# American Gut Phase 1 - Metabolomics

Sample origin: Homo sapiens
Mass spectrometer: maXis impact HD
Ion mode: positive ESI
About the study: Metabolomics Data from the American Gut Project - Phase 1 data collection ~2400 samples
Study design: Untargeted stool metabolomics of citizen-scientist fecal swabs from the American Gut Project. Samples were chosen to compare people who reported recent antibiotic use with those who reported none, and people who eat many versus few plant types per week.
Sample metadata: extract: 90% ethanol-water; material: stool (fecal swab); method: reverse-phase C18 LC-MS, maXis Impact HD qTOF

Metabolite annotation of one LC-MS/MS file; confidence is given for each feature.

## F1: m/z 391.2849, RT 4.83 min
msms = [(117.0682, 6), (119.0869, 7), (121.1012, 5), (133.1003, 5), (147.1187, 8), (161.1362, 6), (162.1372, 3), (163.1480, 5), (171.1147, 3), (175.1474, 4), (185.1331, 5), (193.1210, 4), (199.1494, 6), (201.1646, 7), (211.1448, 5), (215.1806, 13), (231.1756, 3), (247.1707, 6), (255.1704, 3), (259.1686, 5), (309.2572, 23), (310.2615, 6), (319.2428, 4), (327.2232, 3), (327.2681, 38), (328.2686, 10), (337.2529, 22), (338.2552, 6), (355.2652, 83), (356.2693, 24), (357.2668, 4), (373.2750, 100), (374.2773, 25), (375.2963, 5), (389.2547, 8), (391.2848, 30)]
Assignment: Tentative: 12-Ketolithocholic acid (C24H38O4, [M+H]+), CC(CCC(=O)O)C1CCC2C3CCC4CC(O)CCC4(C)C3CC(=O)C12C, or a close isomer.
Peak assignments: 391.2848 = C24H39O4+ (precursor); 373.2750 = C24H37O3+ (loss of H2O); 355.2652 = C24H35O2+ (loss of 2 H2O); 337.2529 = C24H33O+ (loss of 3 H2O); 327.2681 = C23H35O+ (loss of CH2O2 + H2O); 319.2428 = C24H31+ (loss of H8O4); 309.2572 = C23H33+ (loss of CH6O4); 259.1686 = C17H23O2+; 247.1707 = C16H23O2+; 215.1806 = C16H23+; 201.1646 = C15H21+; 199.1494 = C15H19+; 163.1480 = C12H19+

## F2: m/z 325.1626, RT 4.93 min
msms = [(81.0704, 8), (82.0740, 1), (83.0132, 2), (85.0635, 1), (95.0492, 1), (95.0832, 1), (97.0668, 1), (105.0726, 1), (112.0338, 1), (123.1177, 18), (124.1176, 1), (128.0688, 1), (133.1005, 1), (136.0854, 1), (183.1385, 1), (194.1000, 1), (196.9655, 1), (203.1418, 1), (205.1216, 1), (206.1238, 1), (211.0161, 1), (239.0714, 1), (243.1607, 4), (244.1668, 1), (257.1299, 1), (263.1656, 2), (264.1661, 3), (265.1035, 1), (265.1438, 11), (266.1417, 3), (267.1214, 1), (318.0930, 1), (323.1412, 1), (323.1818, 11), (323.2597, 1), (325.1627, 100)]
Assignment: Ion C15H26NaO6+, likely [M+Na]+ of C15H26O6; structure open. Confidence 0.96.
Ranked candidates for C15H26O6 [M+Na]+: 2,2-bis(acetyloxymethyl)heptyl acetate, CCCCCC(COC(C)=O)(COC(C)=O)COC(C)=O 0.08; (3,6-diacetyloxy-2,4-dimethylheptyl) acetate, CC(=O)OCC(C)C(OC(C)=O)C(C)CC(C)OC(C)=O 0.08; something else 0.84
Peak assignments: 325.1627 = C15H26NaO6+ (precursor); 265.1438 = C15H21O4+ (loss of H5NaO2); 243.1607 = C13H23O4+ (loss of C2H3NaO2); 203.1418 = C12H20NaO+; 123.1177 = C9H15+; 95.0492 = C6H7O+; 83.0132 = C4H3O2+; 81.0704 = C6H9+

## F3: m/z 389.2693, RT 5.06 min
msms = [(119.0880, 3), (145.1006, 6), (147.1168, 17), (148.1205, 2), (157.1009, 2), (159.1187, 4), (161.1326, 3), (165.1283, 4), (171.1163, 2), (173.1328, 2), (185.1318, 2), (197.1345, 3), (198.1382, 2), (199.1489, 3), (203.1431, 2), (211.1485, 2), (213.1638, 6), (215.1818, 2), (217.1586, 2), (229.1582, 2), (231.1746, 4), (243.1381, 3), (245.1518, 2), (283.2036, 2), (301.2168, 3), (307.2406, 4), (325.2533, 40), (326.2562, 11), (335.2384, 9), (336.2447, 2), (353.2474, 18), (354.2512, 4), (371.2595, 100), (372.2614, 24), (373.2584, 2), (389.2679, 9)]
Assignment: Composition C24H37O4+; not identified further. Confidence 1.00.
Peak assignments: 389.2679 = C24H37O4+ (precursor); 371.2595 = C24H35O3+ (loss of H2O); 353.2474 = C24H33O2+ (loss of 2 H2O); 335.2384 = C24H31O+ (loss of 3 H2O); 325.2533 = C23H33O+ (loss of CH2O2 + H2O); 213.1638 = C16H21+; 147.1168 = C11H15+; 145.1006 = C11H13+

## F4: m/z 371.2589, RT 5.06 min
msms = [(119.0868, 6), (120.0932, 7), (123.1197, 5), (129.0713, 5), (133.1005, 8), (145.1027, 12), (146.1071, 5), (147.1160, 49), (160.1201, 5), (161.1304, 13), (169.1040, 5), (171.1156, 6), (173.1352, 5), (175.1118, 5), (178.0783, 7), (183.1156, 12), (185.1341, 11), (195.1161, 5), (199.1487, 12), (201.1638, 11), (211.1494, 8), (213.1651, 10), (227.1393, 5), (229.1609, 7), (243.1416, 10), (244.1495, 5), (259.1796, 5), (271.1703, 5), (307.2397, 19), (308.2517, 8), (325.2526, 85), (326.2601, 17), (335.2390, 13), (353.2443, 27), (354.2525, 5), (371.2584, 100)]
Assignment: Composition C24H35O3+; not identified further. Class: Steroids and steroid derivatives. May be an in-source fragment. Confidence 1.00.
Peak assignments: 371.2584 = C24H35O3+ (precursor); 335.2390 = C24H31O+ (loss of 2 H2O); 326.2601 = C23H34O+•; 325.2526 = C23H33O+ (loss of CH2O2); 271.1703 = C18H23O2+; 213.1651 = C16H21+; 211.1494 = C16H19+; 201.1638 = C15H21+; 199.1487 = C15H19+; 195.1161 = C15H15+; 185.1341 = C14H17+; 175.1118 = C12H15O+; 119.0868 = C9H11+

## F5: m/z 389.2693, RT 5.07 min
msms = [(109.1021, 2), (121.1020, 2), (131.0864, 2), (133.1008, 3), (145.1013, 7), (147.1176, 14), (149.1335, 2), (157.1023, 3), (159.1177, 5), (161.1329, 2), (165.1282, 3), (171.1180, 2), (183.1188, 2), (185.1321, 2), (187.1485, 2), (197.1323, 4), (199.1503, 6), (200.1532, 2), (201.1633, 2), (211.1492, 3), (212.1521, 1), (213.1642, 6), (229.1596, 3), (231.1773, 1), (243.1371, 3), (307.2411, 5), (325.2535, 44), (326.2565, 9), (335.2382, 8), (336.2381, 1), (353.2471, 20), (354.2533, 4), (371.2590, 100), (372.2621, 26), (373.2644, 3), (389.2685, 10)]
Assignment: Composition C24H37O4+; not identified further. Class: Steroids and steroid derivatives. Confidence 1.00.
Peak assignments: 389.2685 = C24H37O4+ (precursor); 371.2590 = C24H35O3+ (loss of H2O); 353.2471 = C24H33O2+ (loss of 2 H2O); 335.2382 = C24H31O+ (loss of 3 H2O); 325.2535 = C23H33O+ (loss of CH2O2 + H2O); 307.2411 = C23H31+ (loss of CH6O4); 213.1642 = C16H21+; 197.1323 = C15H17+; 159.1177 = C12H15+; 147.1176 = C11H15+; 145.1013 = C11H13+

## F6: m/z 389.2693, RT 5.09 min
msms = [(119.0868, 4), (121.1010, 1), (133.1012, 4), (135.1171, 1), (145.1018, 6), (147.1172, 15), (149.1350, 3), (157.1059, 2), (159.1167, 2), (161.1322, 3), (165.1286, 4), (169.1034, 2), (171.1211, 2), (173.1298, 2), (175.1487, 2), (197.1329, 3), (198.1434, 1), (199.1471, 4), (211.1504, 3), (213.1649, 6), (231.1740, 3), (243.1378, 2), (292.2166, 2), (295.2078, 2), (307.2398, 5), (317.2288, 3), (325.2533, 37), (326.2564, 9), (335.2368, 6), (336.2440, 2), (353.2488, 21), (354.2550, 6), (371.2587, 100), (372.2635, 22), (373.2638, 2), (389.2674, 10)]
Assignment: Composition C24H37O4+; not identified further. Class: Steroids and steroid derivatives. Confidence 1.00.
Peak assignments: 389.2674 = C24H37O4+ (precursor); 371.2587 = C24H35O3+ (loss of H2O); 353.2488 = C24H33O2+ (loss of 2 H2O); 335.2368 = C24H31O+ (loss of 3 H2O); 325.2533 = C23H33O+ (loss of CH2O2 + H2O); 213.1649 = C16H21+; 165.1286 = C11H17O+; 147.1172 = C11H15+; 145.1018 = C11H13+

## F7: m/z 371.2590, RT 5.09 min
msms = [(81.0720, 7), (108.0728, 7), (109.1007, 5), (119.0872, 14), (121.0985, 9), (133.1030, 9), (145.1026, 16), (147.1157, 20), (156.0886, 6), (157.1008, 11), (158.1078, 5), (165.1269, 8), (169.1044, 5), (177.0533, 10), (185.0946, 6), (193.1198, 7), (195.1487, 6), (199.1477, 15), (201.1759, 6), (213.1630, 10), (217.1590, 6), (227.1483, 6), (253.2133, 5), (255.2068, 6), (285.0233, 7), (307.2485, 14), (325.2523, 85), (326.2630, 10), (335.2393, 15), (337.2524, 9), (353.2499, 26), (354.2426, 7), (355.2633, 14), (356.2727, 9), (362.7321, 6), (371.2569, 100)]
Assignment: Composition C24H35O3+; not identified further. May be an in-source fragment. Confidence 0.98.
Peak assignments: 371.2569 = C24H35O3+ (precursor); 353.2499 = C24H33O2+ (loss of H2O); 335.2393 = C24H31O+ (loss of 2 H2O); 326.2630 = C23H34O+•; 325.2523 = C23H33O+ (loss of CH2O2); 217.1590 = C15H21O+; 199.1477 = C15H19+; 165.1269 = C11H17O+; 157.1008 = C12H13+; 109.1007 = C8H13+

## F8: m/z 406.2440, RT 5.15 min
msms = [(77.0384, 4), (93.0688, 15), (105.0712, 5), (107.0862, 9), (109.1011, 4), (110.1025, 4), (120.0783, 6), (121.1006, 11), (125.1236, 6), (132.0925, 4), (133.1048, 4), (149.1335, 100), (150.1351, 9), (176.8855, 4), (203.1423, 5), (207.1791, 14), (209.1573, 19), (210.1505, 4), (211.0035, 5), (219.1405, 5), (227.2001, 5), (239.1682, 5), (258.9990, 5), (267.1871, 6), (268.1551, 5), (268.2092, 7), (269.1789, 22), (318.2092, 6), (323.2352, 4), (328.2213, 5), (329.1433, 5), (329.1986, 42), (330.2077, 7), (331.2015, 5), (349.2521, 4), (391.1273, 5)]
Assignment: Composition C19H36NO8+; not identified further. Class: Carboxylic acids and derivatives. Confidence 0.99.
Peak assignments: 329.1986 = C17H29O6+ (loss of C2H7NO2); 269.1789 = C18H23NO+•; 227.2001 = C14H27O2+; 203.1423 = C14H19O+; 149.1335 = C11H17+; 121.1006 = C9H13+; 109.1011 = C8H13+; 107.0862 = C8H11+; 77.0384 = C6H5+

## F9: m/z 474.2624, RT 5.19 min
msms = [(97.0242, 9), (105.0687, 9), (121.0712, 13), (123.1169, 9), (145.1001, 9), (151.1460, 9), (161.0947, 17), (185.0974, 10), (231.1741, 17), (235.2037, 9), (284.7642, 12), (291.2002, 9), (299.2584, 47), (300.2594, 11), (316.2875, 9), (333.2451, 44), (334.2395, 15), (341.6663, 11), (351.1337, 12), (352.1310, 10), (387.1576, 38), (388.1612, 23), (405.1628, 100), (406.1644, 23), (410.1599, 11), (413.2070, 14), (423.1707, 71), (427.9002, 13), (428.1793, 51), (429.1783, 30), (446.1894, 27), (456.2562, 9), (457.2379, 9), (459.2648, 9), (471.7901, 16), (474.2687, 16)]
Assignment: [M+H]+ of LPE 18:4, C23H40NO7P (rule-based lipid annotation).
Peak assignments: 457.2379 = C23H38O7P+ (loss of NH3); 387.1576 = C18H28O7P+ (loss of C5H13N); 334.2395 = C20H32NO3+; 333.2451 = C21H33O3+; 316.2875 = C18H38NO3+; 299.2584 = C18H35O3+; 231.1741 = C16H23O+; 185.0974 = C13H13O+; 123.1169 = C9H15+

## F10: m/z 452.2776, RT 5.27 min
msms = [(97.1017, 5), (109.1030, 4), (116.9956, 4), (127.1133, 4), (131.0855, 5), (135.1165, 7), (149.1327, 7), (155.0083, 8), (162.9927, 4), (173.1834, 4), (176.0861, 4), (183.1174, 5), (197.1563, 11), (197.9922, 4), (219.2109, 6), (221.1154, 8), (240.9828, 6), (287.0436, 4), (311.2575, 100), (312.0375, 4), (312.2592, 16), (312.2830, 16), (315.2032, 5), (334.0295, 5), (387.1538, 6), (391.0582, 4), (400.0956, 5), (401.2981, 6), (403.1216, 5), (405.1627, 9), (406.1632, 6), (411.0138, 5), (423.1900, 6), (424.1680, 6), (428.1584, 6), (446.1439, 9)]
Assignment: Fragments are those of a lysophosphatidylethanolamine. Mass fits LPE 16:1, C21H42NO7P, as [M+H]+.
Peak assignments: 311.2575 = C19H35O3+; 219.2109 = C16H27+; 183.1174 = C14H15+; 149.1327 = C11H17+; 135.1165 = C10H15+; 131.0855 = C10H11+; 97.1017 = C7H13+

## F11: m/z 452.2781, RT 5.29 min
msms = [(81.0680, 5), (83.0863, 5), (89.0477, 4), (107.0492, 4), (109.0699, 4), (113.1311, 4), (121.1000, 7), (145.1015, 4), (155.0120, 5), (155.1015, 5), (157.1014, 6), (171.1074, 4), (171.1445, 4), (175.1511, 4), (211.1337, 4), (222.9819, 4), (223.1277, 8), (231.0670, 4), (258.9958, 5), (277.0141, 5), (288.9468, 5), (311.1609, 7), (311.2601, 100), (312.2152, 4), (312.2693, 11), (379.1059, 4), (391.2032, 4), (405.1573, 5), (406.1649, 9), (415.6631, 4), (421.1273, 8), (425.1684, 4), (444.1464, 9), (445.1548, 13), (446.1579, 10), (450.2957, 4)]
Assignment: Fragments are those of a lysophosphatidylethanolamine. Mass fits LPE 16:1, C21H42NO7P, as [M+H]+. Double-bond position and branching are not determined.
Peak assignments: 311.2601 = C19H35O3+; 311.1609 = C13H28O6P+; 211.1337 = C12H19O3+; 157.1014 = C12H13+; 145.1015 = C11H13+; 107.0492 = C7H7O+; 83.0863 = C6H11+

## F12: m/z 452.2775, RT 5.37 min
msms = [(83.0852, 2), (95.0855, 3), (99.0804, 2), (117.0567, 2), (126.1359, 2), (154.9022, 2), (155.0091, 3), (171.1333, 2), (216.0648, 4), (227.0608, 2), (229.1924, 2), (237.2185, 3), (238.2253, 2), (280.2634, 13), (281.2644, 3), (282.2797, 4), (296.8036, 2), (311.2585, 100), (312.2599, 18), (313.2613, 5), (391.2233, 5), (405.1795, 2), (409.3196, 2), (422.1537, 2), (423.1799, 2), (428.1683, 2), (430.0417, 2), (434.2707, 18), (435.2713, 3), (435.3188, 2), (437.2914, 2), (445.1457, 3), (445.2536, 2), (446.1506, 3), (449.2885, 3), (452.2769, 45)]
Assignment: lysophosphatidylethanolamine; LPE 16:1; C21H42NO7P; [M+H]+.
Peak assignments: 452.2769 = C21H43NO7P+ (precursor); 391.2233 = C19H36O6P+ (loss of C2H7NO); 311.2585 = C19H35O3+; 282.2797 = C18H36NO+; 280.2634 = C18H34NO+

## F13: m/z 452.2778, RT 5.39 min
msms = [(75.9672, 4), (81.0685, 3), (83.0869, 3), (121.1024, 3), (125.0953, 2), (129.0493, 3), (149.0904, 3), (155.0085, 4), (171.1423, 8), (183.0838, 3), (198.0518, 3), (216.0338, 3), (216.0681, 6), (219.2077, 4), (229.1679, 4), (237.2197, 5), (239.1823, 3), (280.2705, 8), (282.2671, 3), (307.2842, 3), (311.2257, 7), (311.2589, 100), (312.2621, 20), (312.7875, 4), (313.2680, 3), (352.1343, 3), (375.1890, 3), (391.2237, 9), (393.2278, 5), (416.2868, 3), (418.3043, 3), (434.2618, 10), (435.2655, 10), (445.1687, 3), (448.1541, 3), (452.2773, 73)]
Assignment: Fragments are those of a lysophosphatidylethanolamine. Mass fits LPE 16:1, C21H42NO7P, as [M+H]+.
Peak assignments: 452.2773 = C21H43NO7P+ (precursor); 391.2237 = C19H36O6P+ (loss of C2H7NO); 311.2589 = C19H35O3+

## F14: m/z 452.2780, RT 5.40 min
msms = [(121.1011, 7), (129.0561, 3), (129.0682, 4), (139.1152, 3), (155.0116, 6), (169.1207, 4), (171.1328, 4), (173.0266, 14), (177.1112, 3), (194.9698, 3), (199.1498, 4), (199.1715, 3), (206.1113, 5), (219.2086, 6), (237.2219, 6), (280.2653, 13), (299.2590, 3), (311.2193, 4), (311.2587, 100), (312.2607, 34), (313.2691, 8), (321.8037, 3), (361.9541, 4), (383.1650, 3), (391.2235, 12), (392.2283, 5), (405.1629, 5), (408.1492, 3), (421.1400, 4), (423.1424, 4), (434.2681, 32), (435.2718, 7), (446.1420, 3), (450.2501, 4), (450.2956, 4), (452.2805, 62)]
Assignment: [M+H]+ of LPE 16:1, C21H42NO7P (rule-based lipid annotation).
Peak assignments: 452.2805 = C21H43NO7P+ (precursor); 434.2681 = C21H41NO6P+ (loss of H2O); 391.2235 = C19H36O6P+ (loss of C2H7NO); 311.2587 = C19H35O3+; 280.2653 = C18H34NO+; 237.2219 = C16H29O+; 155.0116 = C3H8O5P+; 121.1011 = C9H13+

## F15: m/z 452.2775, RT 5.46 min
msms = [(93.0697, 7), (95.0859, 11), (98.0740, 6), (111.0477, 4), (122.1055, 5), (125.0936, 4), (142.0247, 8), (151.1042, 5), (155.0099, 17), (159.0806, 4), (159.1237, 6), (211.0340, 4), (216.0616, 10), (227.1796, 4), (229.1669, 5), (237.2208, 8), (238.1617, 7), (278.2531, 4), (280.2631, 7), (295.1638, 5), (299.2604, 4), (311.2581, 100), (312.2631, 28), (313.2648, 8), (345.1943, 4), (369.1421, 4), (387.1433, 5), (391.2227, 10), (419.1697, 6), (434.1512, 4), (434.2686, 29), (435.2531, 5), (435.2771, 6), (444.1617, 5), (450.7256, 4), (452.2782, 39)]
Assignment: [M+H]+ of LPE 16:1, C21H42NO7P (rule-based lipid annotation).
Peak assignments: 452.2782 = C21H43NO7P+ (precursor); 435.2531 = C21H40O7P+ (loss of NH3); 434.2686 = C21H41NO6P+ (loss of H2O); 311.2581 = C19H35O3+; 299.2604 = C18H35O3+; 280.2631 = C18H34NO+; 237.2208 = C16H29O+; 227.1796 = C17H23+; 159.0806 = C11H11O+; 155.0099 = C3H8O5P+; 95.0859 = C7H11+; 93.0697 = C7H9+

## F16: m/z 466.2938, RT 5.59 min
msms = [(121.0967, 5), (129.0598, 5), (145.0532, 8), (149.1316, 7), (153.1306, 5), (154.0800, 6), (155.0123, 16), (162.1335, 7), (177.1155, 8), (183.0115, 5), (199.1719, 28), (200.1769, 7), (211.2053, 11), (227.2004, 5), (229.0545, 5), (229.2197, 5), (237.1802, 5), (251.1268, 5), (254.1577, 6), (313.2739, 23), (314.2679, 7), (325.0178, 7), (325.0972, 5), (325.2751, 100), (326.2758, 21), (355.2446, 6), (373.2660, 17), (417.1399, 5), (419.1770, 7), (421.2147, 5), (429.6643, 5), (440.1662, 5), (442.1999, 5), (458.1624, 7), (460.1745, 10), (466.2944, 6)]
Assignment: Level 3: LPE 17:1 | C22H44NO7P | [M+H]+.
Peak assignments: 466.2944 = C22H45NO7P+ (precursor); 325.2751 = C20H37O3+; 314.2679 = C18H36NO3+; 313.2739 = C19H37O3+; 227.2004 = C14H27O2+; 211.2053 = C14H27O+

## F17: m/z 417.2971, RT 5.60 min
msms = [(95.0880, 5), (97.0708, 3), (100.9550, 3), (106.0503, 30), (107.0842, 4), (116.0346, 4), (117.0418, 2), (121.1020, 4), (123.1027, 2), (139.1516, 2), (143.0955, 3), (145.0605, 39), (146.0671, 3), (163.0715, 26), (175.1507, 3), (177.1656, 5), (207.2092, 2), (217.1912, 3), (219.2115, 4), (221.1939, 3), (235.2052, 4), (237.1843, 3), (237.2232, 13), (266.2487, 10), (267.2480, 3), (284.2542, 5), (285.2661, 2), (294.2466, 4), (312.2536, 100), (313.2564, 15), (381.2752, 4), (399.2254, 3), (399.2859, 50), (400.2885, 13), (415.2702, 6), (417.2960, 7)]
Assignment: Ion C21H41N2O6+, likely [M+H]+ of C21H40N2O6; structure open. Class: Carboxylic acids and derivatives. Confidence 0.97.
Ranked candidates for C21H40N2O6 [M+H]+: CCCCCCCCCCCCCC(O)CC(=O)NCC(=O)NC(CO)C(=O)O (in silico) 0.20; CC(C)CCCCCCCCCCC(O)CC(=O)NCC(=O)NC(CO)C(=O)O (in silico) 0.04; something else 0.76
Peak assignments: 417.2960 = C21H41N2O6+ (precursor); 399.2859 = C21H39N2O5+ (loss of H2O); 312.2536 = C18H34NO3+; 266.2487 = C17H32NO+; 237.2232 = C16H29O+; 235.2052 = C16H27O+; 163.0715 = C5H11N2O4+; 145.0605 = C5H9N2O3+; 106.0503 = C3H8NO3+

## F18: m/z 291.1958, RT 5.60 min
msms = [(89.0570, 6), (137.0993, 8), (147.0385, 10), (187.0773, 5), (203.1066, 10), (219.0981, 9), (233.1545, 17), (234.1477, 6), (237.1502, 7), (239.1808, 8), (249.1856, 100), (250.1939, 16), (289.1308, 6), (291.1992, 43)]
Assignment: Composition C18H27O3+; not identified further. Confidence 1.00.
Peak assignments: 291.1992 = C18H27O3+ (precursor); 250.1939 = C16H26O2+•; 249.1856 = C16H25O2+ (loss of C2H2O); 237.1502 = C14H21O3+ (loss of C4H6); 233.1545 = C15H21O2+ (loss of C3H6O); 203.1066 = C13H15O2+ (loss of C5H12O)
